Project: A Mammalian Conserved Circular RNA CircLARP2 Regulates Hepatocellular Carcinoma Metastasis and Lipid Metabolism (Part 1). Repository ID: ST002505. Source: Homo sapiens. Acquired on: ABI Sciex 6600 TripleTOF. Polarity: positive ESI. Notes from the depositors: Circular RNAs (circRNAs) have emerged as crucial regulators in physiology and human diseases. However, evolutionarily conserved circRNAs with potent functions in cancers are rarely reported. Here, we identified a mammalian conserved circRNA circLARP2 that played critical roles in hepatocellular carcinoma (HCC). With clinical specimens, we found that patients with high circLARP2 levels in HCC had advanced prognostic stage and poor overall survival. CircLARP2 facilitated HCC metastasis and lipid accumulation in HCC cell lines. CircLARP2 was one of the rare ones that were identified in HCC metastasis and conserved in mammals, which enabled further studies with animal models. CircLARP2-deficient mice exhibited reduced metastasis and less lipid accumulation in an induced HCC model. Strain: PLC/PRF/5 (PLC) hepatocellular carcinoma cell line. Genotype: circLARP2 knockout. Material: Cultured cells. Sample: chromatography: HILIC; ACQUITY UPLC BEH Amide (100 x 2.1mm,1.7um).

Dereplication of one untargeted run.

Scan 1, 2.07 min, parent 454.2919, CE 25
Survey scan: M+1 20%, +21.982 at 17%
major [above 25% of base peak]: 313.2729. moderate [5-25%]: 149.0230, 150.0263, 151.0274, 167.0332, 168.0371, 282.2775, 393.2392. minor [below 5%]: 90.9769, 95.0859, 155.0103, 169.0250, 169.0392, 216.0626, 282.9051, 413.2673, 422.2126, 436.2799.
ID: Assigned ions: 393.2392 C19H38O6P+, 313.2729 C19H37O3+, 167.0332 C8H7O4+, 155.0103 C3H8O5P+, 149.0230 C8H5O3+. [M+H]+ of LPE 16:0, C21H44NO7P (rule-based lipid annotation). The spectrum gives chain length, not branching or attachment site.

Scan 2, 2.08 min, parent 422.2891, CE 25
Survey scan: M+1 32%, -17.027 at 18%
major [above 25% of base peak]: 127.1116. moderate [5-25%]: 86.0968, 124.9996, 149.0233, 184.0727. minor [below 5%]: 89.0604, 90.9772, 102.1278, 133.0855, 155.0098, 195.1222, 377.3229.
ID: Fragments: 149.0233 C8H5O3+, 127.1116 C8H15O+. Tentative composition C24H40NO5+. Confidence 0.59.

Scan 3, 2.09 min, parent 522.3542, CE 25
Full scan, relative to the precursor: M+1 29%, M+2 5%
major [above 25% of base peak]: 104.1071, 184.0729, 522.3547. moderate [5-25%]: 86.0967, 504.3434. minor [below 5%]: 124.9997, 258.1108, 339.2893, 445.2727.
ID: Fragments: 504.3434 C26H51NO6P+, 184.0729 C5H15NO4P+, 104.1071 C5H14NO+, 86.0967 C5H12N+. lysophosphatidylcholine; LPC 18:1; C26H52NO7P; [M+H]+.
